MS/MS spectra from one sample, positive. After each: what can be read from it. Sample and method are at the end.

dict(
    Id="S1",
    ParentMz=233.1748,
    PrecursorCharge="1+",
    peaks={83.1040: 7, 71.0116: 6, 60.0240: 7, 59.0495: (35, "C3H7O+"), 57.9725: 8, 57.0339: (100, "C3H5O+")}
)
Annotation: The ion is C12H25O4+. (p = 0.97). RT = 11.7 min CE 35.

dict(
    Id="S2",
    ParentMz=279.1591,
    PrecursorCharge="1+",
    peaks={219.0578: 11, 201.0468: 6, 149.0240: (100, "C8H5O3+"), 121.0863: 4, 121.0291: 3, 104.0790: 7, 103.0760: (19, "C5H11O2+"), 85.1017: (8, "C6H13+"), 71.0860: (8, "C5H11+"), 60.0528: 4, 59.0495: (31, "C3H7O+"), 57.0702: (21, "C4H9+")}
)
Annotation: The ion is C16H23O4+. Likely class: Benzene and substituted derivatives. (p = 1.00). RT = 11.7 min CE 35.
Possible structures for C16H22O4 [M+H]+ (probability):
16% Octyl hydrogen phthalate, CCCCCCCCOC(=O)c1ccccc1C(=O)O
7% Diisobutyl phthalate, CC(C)COC(=O)c1ccccc1C(=O)OCC(C)C
6% Dibutyl phthalate, CCCCOC(=O)c1ccccc1C(=O)OCCCC
71% other

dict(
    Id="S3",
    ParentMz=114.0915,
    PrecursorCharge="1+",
    peaks={114.0919: (100, "precursor"), 98.8661: 1, 97.0651: (3, "C6H9O+ (NH3 lost)"), 96.0813: (8, "C6H10N+ (H2O lost)"), 95.0494: 2, 79.0547: (15, "C6H7+ (H2O + NH3 lost)"), 72.0811: (1, "C4H10N+ (C2H2O lost)"), 69.0703: (12, "C5H9+ (CH3NO lost)"), 68.0497: (2, "C4H6N+ (C2H6O lost)"), 67.0545: (3, "C5H7+ (CH5NO lost)"), 55.0545: (1, "C4H7+ (C2H5NO lost)"), 55.0180: (1, "C3H3O+ (C3H9N lost)"), 52.9633: 1}
)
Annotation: The ion is C6H12NO+. (p = 1.00). RT = 11.5 min CE 35.

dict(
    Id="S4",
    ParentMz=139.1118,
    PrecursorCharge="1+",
    peaks={139.1125: (100, "precursor"), 94.9300: 18, 69.0339: (84, "C4H5O+ (C5H10 lost)"), 66.0173: 17, 62.0858: 21}
)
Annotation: The ion is C9H15O+. (p = 0.96). RT = 11.7 min CE 35.
Possible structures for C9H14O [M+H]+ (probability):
35% Isophorone, CC1=CC(=O)CC(C)(C)C1
65% other

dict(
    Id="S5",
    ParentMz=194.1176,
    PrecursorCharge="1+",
    peaks={194.1183: (64, "precursor"), 135.0447: (100, "C8H7O2+ (C3H9N lost)"), 108.8432: 15, 107.0494: (41, "C7H7O+ (C4H9NO lost)"), 100.0965: 14, 60.0728: 14, 59.0494: (39, "C3H7O+"), 58.0655: (24, "C3H8N+")}
)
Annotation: The ion is C11H16NO2+. (p = 1.00). RT = 11.6 min CE 35.
Possible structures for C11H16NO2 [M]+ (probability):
33% (4-carboxyphenyl)methyl-trimethylazanium, C[N+](C)(C)Cc1ccc(C(=O)O)cc1
67% other

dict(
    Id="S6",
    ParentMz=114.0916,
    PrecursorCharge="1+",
    peaks={114.0919: (100, "precursor"), 101.8697: 1, 97.0653: (2, "C6H9O+ (NH3 lost)"), 96.0813: (9, "C6H10N+ (H2O lost)"), 95.0496: 1, 89.9065: 1, 86.0969: (1, "C5H12N+ (CO lost)"), 79.0547: (14, "C6H7+ (H2O + NH3 lost)"), 77.9377: 1, 69.0703: (12, "C5H9+ (CH3NO lost)"), 68.0499: (1, "C4H6N+ (C2H6O lost)"), 67.0546: (2, "C5H7+ (CH5NO lost)"), 66.9813: 1, 55.0546: (6, "C4H7+ (C2H5NO lost)"), 55.0181: (3, "C3H3O+ (C3H9N lost)")}
)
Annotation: The ion is C6H12NO+. (p = 1.00). RT = 11.8 min CE 35.

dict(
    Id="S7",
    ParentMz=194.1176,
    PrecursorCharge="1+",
    peaks={194.1181: (79, "precursor"), 168.7983: 18, 162.9343: 16, 153.9703: 17, 149.0602: (17, "C9H9O2+ (C2H7N lost)"), 135.0446: (100, "C8H7O2+ (C3H9N lost)"), 107.0495: (79, "C7H7O+ (C4H9NO lost)"), 59.0493: (47, "C3H7O+"), 58.0654: (29, "C3H8N+")}
)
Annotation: The ion is C11H16NO2+. (p = 1.00). RT = 11.7 min CE 35.
Possible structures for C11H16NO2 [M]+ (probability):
33% (4-carboxyphenyl)methyl-trimethylazanium, C[N+](C)(C)Cc1ccc(C(=O)O)cc1
67% other

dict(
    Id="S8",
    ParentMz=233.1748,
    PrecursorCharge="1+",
    peaks={164.8259: 9, 155.8285: 8, 59.0495: (43, "C3H7O+"), 57.0339: (100, "C3H5O+")}
)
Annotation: The ion is C12H25O4+. (p = 0.96). RT = 11.6 min CE 35.
Possible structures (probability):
10% 3-[3-(3-prop-2-enoxypropoxy)propoxy]propan-1-ol, C=CCOCCCOCCCOCCCO as [M+H]+
5% Tetrapropylene glycol, CC(O)COC(C)COC(C)COC(C)CO as [M+H-H2O]+
85% other

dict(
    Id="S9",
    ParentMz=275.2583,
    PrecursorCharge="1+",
    peaks={117.0914: 4, 85.1017: (47, "C6H13+"), 83.0859: 3, 71.0860: (55, "C5H11+"), 69.0701: (5, "C5H9+"), 59.0496: (100, "C3H7O+"), 57.0703: (29, "C4H9+")}
)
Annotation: Likely formula C16H34O3 ([M+H]+, ion C16H35O3+). (p = 0.99). RT = 11.5 min CE 35.
Possible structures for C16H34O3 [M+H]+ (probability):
11% 1-(1-decoxypropan-2-yloxy)propan-2-ol, CCCCCCCCCCOCC(C)OCC(C)O
8% CC(C)CCCC(C)CCOCC(C)OCC(C)O (in silico)
81% other

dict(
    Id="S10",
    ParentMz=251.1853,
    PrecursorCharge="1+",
    peaks={176.8759: 12, 166.9503: 7, 117.0912: (7, "C6H13O2+"), 112.8958: 8, 94.9300: 12, 84.9023: 6, 77.0443: 6, 59.0495: (100, "C3H7O+"), 58.0373: 7, 57.0338: (13, "C3H5O+")}
)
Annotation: The ion is C12H27O5+. Another ion of the same compound would help confirm this. (p = 0.95). RT = 11.7 min CE 35.

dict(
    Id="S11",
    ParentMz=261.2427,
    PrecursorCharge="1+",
    peaks={198.9686: 4, 187.2171: 3, 138.9414: 3, 112.8962: 16, 104.9472: 3, 103.0759: (43, "C5H11O2+"), 96.1119: 3, 85.1016: (24, "C6H13+"), 84.9498: 3, 71.0860: (40, "C5H11+"), 59.0495: (100, "C3H7O+"), 57.0703: (24, "C4H9+"), 57.0314: 3}
)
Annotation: Likely formula C15H32O3 ([M+H]+, ion C15H33O3+). Likely class: Organooxygen compounds. (p = 0.97). RT = 11.8 min CE 35.
Possible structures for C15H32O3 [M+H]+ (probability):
45% 1-[2-(2-methoxyethoxy)ethoxy]decane, CCCCCCCCCCOCCOCCOC
55% other

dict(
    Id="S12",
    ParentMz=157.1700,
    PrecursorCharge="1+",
    peaks={157.1705: (33, "precursor"), 149.0659: 9, 140.1439: (34, "C9H18N+ (NH3 lost)"), 83.0861: (10, "C6H11+ (C3H10N2 lost)"), 70.9236: 10, 58.0655: (100, "C3H8N+ (C6H13N lost)")}
)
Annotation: Likely formula C9H20N2 ([M+H]+, ion C9H21N2+). (p = 0.84). RT = 11.6 min CE 35.

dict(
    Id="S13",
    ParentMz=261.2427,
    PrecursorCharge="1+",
    peaks={214.9349: 4, 174.1203: 4, 112.8960: 14, 103.0759: (60, "C5H11O2+"), 85.1017: (30, "C6H13+"), 74.8986: 4, 71.0860: (43, "C5H11+"), 59.0496: (100, "C3H7O+"), 57.0702: (30, "C4H9+")}
)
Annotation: Likely formula C15H32O3 ([M+H]+, ion C15H33O3+). Likely class: Organooxygen compounds. (p = 0.97). RT = 11.6 min CE 35.
Possible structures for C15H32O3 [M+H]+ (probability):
45% 1-[2-(2-methoxyethoxy)ethoxy]decane, CCCCCCCCCCOCCOCCOC
55% other

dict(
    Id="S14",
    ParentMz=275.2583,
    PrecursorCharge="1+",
    peaks={117.0913: (5, "C6H13O2+"), 99.1172: 2, 85.1017: (45, "C6H13+"), 83.0858: 3, 71.0860: (60, "C5H11+"), 69.0701: (4, "C5H9+"), 59.0495: (100, "C3H7O+"), 57.0703: (29, "C4H9+")}
)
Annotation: Likely formula C16H34O3 ([M+H]+, ion C16H35O3+). (p = 0.99). RT = 11.6 min CE 35.
Possible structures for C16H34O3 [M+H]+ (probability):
11% 1-(1-decoxypropan-2-yloxy)propan-2-ol, CCCCCCCCCCOCC(C)OCC(C)O
8% CC(C)CCCC(C)CCOCC(C)OCC(C)O (in silico)
81% other

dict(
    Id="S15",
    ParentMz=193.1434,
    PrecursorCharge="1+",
    peaks={81.0952: 3, 63.9781: 4, 59.0496: (100, "C3H7O+"), 57.0145: 4}
)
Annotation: The ion is C9H21O4+. (p = 0.93). RT = 11.7 min CE 35.

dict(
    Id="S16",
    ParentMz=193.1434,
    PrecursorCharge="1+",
    peaks={155.0193: 4, 91.9293: 4, 87.8757: 4, 83.9725: 4, 81.8777: 4, 67.0713: 4, 59.0496: (100, "C3H7O+"), 57.0339: (7, "C3H5O+")}
)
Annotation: Likely formula C9H20O4 ([M+H]+, ion C9H21O4+). Likely class: Organooxygen compounds. (p = 0.96). RT = 11.6 min CE 35.
Possible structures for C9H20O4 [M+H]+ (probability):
19% 2-[2-(2-hydroxypropoxy)propoxy]propan-1-ol, CC(O)COC(C)COC(C)CO
10% 1-[2-(2-hydroxypropoxy)propoxy]propan-2-ol, CC(O)COCC(C)OCC(C)O
7% 3-[3-(3-hydroxypropoxy)propoxy]propan-1-ol, OCCCOCCCOCCCO
64% other

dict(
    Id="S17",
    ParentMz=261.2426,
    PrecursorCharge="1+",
    peaks={227.2820: 3, 222.0538: 3, 187.1317: 4, 170.0284: 4, 160.9018: 5, 129.0123: 4, 112.8961: 15, 103.0759: (47, "C5H11O2+"), 85.1016: (34, "C6H13+"), 80.9333: 4, 74.0136: 3, 71.0860: (44, "C5H11+"), 59.0495: (100, "C3H7O+"), 57.0702: (27, "C4H9+")}
)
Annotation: Likely formula C15H32O3 ([M+H]+, ion C15H33O3+). Likely class: Organooxygen compounds. (p = 0.97). RT = 11.7 min CE 35.
Possible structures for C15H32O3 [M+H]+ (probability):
45% 1-[2-(2-methoxyethoxy)ethoxy]decane, CCCCCCCCCCOCCOCCOC
55% other

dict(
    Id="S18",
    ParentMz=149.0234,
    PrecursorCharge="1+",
    peaks={149.0236: (100, "precursor"), 121.0284: (38, "C7H5O2+ (CO lost)"), 94.0603: 36, 65.0389: (61, "C5H5+ (C3O3 lost)"), 62.0321: 36}
)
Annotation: The ion is C8H5O3+. (p = 1.00). RT = 11.7 min CE 35.

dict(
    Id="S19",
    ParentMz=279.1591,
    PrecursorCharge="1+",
    peaks={219.0576: 9, 204.8312: 2, 201.0469: 7, 149.0239: (100, "C8H5O3+"), 121.0865: (5, "C5H13O3+"), 104.0790: 6, 103.0759: (19, "C5H11O2+"), 85.1015: (7, "C6H13+"), 72.0893: 3, 71.0859: (9, "C5H11+"), 60.0528: 5, 59.0495: (35, "C3H7O+"), 58.0735: 3, 57.0702: (23, "C4H9+")}
)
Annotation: The ion is C16H23O4+. Likely class: Benzene and substituted derivatives. (p = 1.00). RT = 11.5 min CE 35.
Possible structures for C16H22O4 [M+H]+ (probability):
15% Octyl hydrogen phthalate, CCCCCCCCOC(=O)c1ccccc1C(=O)O
5% Diisobutyl phthalate, CC(C)COC(=O)c1ccccc1C(=O)OCC(C)C
4% Dibutyl phthalate, CCCCOC(=O)c1ccccc1C(=O)OCCCC
76% other

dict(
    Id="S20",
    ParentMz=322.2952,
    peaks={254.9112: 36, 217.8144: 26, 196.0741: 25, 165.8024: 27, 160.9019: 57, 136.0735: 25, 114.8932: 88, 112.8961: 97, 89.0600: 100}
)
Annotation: No annotation. RT = 11.7 min CE 35.

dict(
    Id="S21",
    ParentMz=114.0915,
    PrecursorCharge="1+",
    peaks={114.0919: (100, "precursor"), 97.0651: (2, "C6H9O+ (NH3 lost)"), 96.1260: 1, 96.0814: (7, "C6H10N+ (H2O lost)"), 95.0495: 2, 93.0111: 1, 86.0966: (2, "C5H12N+ (CO lost)"), 79.0547: (15, "C6H7+ (H2O + NH3 lost)"), 77.0388: 1, 73.0432: 1, 72.0811: (1, "C4H10N+ (C2H2O lost)"), 69.0703: (13, "C5H9+ (CH3NO lost)"), 68.0497: (1, "C4H6N+ (C2H6O lost)"), 67.0546: (1, "C5H7+ (CH5NO lost)"), 55.0546: (6, "C4H7+ (C2H5NO lost)"), 55.0181: (3, "C3H3O+ (C3H9N lost)")}
)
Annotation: The ion is C6H12NO+. (p = 1.00). RT = 11.7 min CE 35.

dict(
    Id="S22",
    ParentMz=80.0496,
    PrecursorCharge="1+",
    peaks={80.0499: (100, "precursor"), 70.9652: 2, 53.9701: 2, 53.0390: (8, "C4H5+ (HCN lost)"), 52.9679: 1}
)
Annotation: The ion is C5H6N+. (p = 1.00). RT = 11.7 min CE 35.

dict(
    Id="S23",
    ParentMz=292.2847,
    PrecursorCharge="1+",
    peaks={176.8761: 2, 160.9023: 2, 141.1644: 2, 135.1021: (7, "C6H15O3+"), 117.0916: (14, "C6H13O2+"), 99.1172: 3, 85.1017: (40, "C6H13+"), 71.0860: (43, "C5H11+"), 69.0702: 4, 59.0496: (100, "C3H7O+"), 57.0703: (43, "C4H9+"), 57.0338: 3}
)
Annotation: Likely formula C16H34O3 ([M+NH4]+, ion C16H38NO3+). (p = 0.95). RT = 11.6 min CE 35.

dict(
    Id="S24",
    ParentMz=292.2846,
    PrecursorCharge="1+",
    peaks={135.1022: (8, "C6H15O3+"), 117.0916: (14, "C6H13O2+"), 99.1173: 3, 85.1017: (42, "C6H13+"), 71.0860: (48, "C5H11+"), 69.0701: 4, 59.0496: (100, "C3H7O+"), 57.0703: (40, "C4H9+"), 57.0339: 2}
)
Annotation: Likely formula C16H34O3 ([M+NH4]+, ion C16H38NO3+). (p = 0.95). RT = 11.7 min CE 35.

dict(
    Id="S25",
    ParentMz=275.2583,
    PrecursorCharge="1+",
    peaks={117.0917: (7, "C6H13O2+"), 85.1017: (57, "C6H13+"), 83.0858: 4, 71.0860: (64, "C5H11+"), 69.0701: (5, "C5H9+"), 59.0495: (100, "C3H7O+"), 57.0703: (29, "C4H9+")}
)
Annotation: Likely formula C16H34O3 ([M+H]+, ion C16H35O3+). (p = 0.99). RT = 11.7 min CE 35.
Possible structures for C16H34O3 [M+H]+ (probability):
11% 1-(1-decoxypropan-2-yloxy)propan-2-ol, CCCCCCCCCCOCC(C)OCC(C)O
8% CC(C)CCCC(C)CCOCC(C)OCC(C)O (in silico)
81% other

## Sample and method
Organism or sample type: Vibrio cholerae
Acquired on: Thermo Fusion Orbitrap
Material: bacterial cells
Strain: N16961 background
Method: hilic pos
Sample: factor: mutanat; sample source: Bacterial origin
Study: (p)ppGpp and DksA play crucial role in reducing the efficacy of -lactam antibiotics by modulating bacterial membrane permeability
